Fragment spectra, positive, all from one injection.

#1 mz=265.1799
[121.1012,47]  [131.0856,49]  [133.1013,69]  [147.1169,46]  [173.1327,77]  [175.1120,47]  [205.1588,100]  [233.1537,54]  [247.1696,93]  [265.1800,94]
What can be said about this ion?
The ion is C16H25O3+. Observed at 498 s.
Fragment ions: 265.1800 = C16H25O3+ (precursor) | 247.1696 = C16H23O2+ (H2O lost) | 233.1537 = C15H21O2+ (CH4O lost) | 205.1588 = C14H21O+ (C2H4O2 lost) | 175.1120 = C12H15O+ (C4H10O2 lost) | 173.1327 = C13H17+ (C3H8O3 lost) | 147.1169 = C11H15+ | 133.1013 = C10H13+ | 131.0856 = C10H11+ | 121.1012 = C9H13+

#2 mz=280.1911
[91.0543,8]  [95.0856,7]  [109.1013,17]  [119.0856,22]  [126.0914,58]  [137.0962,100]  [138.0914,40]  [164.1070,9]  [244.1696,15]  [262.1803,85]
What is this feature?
The ion is C16H26NO3+. Observed at 504 s.
Fragment ions: 262.1803 = C16H24NO2+ (H2O lost) | 244.1696 = C16H22NO+ (2 H2O lost) | 164.1070 = C10H14NO+ | 138.0914 = C8H12NO+ | 137.0962 = C9H13O+ | 126.0914 = C7H12NO+ | 119.0856 = C9H11+ | 109.1013 = C8H13+ | 95.0856 = C7H11+ | 91.0543 = C7H7+

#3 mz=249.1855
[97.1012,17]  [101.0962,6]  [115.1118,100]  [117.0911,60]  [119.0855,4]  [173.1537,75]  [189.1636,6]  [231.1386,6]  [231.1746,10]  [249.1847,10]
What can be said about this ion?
The ion is C16H25O2+. Observed at 499 s.
Fragment ions: 249.1847 = C16H25O2+ (precursor) | 231.1746 = C16H23O+ (H2O lost) | 189.1636 = C14H21+ (C2H4O2 lost) | 173.1537 = C10H21O2+ (C6H4 lost) | 117.0911 = C6H13O2+ | 115.1118 = C7H15O+ | 101.0962 = C6H13O+ | 97.1012 = C7H13+

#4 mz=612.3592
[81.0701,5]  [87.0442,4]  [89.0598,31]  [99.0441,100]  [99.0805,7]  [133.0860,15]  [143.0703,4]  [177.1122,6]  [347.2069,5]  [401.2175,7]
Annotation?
C28H54NO13+; most likely C28H50O13 as [M+NH4]+. No structure assigned. Likely class: Carboxylic acids and derivatives. Observed at 505 s.
Fragment ions: 347.2069 = C17H31O7+ | 177.1122 = C8H17O4+ | 143.0703 = C7H11O3+ | 133.0860 = C6H13O3+ | 99.0805 = C6H11O+ | 99.0441 = C5H7O2+ | 89.0598 = C4H9O2+ | 87.0442 = C4H7O2+ | 81.0701 = C6H9+

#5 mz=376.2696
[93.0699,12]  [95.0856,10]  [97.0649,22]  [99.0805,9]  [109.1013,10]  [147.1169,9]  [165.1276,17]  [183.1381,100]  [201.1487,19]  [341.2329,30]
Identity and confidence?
C19H38NO6+; most likely C19H34O6 as [M+NH4]+. No structure assigned. Observed at 493 s.
Fragment ions: 341.2329 = C19H33O5+ (H2O + NH3 lost) | 201.1487 = C11H21O3+ | 183.1381 = C11H19O2+ | 165.1276 = C11H17O+ | 147.1169 = C11H15+ | 109.1013 = C8H13+ | 99.0805 = C6H11O+ | 97.0649 = C6H9O+ | 95.0856 = C7H11+ | 93.0699 = C7H9+

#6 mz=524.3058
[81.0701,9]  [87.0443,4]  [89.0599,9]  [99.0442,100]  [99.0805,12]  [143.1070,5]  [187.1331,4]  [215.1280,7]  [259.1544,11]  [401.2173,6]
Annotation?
C24H46NO11+; most likely C24H42O11 as [M+NH4]+. No structure assigned. Observed at 499 s.
Fragment ions: 259.1544 = C13H23O5+ | 215.1280 = C11H19O4+ | 187.1331 = C10H19O3+ | 143.1070 = C8H15O2+ | 99.0805 = C6H11O+ | 99.0442 = C5H7O2+ | 89.0599 = C4H9O2+ | 87.0443 = C4H7O2+ | 81.0701 = C6H9+

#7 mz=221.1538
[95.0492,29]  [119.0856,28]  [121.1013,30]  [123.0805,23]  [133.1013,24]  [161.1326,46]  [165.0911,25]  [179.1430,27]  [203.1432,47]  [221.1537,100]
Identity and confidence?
The ion is C14H21O2+. Observed at 506 s.
Fragment ions: 221.1537 = C14H21O2+ (precursor) | 203.1432 = C14H19O+ (H2O lost) | 179.1430 = C12H19O+ (C2H2O lost) | 165.0911 = C10H13O2+ (C4H8 lost) | 161.1326 = C12H17+ (C2H4O2 lost) | 133.1013 = C10H13+ (C4H8O2 lost) | 123.0805 = C8H11O+ (C6H10O lost) | 121.1013 = C9H13+ | 119.0856 = C9H11+ | 95.0492 = C6H7O+

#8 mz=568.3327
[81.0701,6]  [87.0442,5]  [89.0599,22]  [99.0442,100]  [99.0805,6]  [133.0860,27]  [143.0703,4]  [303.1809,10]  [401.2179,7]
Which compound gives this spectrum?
C26H50NO12+; most likely C26H46O12 as [M+NH4]+. No structure assigned. Likely class: Carboxylic acids and derivatives. Observed at 503 s.
Fragment ions: 303.1809 = C15H27O6+ | 143.0703 = C7H11O3+ | 133.0860 = C6H13O3+ | 99.0805 = C6H11O+ | 99.0442 = C5H7O2+ | 89.0599 = C4H9O2+ | 87.0442 = C4H7O2+ | 81.0701 = C6H9+

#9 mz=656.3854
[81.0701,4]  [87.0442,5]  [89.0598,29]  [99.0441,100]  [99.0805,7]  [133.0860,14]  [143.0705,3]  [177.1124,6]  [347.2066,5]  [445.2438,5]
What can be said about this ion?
C30H58NO14+; most likely C30H54O14 as [M+NH4]+. No structure assigned. Likely class: Carboxylic acids and derivatives. Observed at 505 s.
Fragment ions: 347.2066 = C17H31O7+ | 177.1124 = C8H17O4+ | 133.0860 = C6H13O3+ | 99.0805 = C6H11O+ | 99.0441 = C5H7O2+ | 89.0598 = C4H9O2+ | 87.0442 = C4H7O2+ | 81.0701 = C6H9+

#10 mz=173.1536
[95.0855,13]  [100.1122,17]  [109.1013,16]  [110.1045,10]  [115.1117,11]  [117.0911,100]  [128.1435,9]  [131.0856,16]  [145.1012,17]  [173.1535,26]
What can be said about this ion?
C10H21O2+; most likely C10H20O2 as [M+H]+. No structure assigned. Observed at 494 s.
Fragment ions: 173.1535 = C10H21O2+ (precursor) | 117.0911 = C6H13O2+ (C4H8 lost) | 115.1117 = C7H15O+ (C3H6O lost) | 109.1013 = C8H13+ (C2H8O2 lost) | 95.0855 = C7H11+ (C3H10O2 lost)

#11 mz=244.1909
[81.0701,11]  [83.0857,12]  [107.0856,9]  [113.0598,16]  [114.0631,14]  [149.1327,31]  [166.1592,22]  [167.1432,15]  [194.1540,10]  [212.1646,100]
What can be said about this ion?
C13H26NO3+; most likely C13H25NO3 as [M+H]+. No structure assigned. Observed at 502 s.
Fragment ions: 212.1646 = C12H22NO2+ (CH4O lost) | 194.1540 = C12H20NO+ (CH6O2 lost) | 167.1432 = C11H19O+ (C2H7NO2 lost) | 166.1592 = C11H20N+ (C2H6O3 lost) | 149.1327 = C11H17+ (C2H9NO3 lost) | 113.0598 = C6H9O2+ | 107.0856 = C8H11+ | 83.0857 = C6H11+ | 81.0701 = C6H9+

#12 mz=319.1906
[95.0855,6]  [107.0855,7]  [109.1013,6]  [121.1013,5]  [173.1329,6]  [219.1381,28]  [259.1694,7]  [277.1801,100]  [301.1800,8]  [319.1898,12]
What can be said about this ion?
The ion is C19H27O4+. Observed at 506 s.
Fragment ions: 319.1898 = C19H27O4+ (precursor) | 301.1800 = C19H25O3+ (H2O lost) | 277.1801 = C17H25O3+ (C2H2O lost) | 259.1694 = C17H23O2+ (C2H4O2 lost) | 219.1381 = C14H19O2+ | 173.1329 = C13H17+ | 121.1013 = C9H13+ | 109.1013 = C8H13+ | 107.0855 = C8H11+ | 95.0855 = C7H11+

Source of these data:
Source given for the study: environmental samples
Instrument: Q Exactive
Study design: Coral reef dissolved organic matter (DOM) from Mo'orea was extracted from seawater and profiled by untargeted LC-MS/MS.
Method: Q Exactive LC-MS/MS, PPL extract
Setting: coral reef, Mo'orea
Material: seawater DOM (PPL extract)
Dataset: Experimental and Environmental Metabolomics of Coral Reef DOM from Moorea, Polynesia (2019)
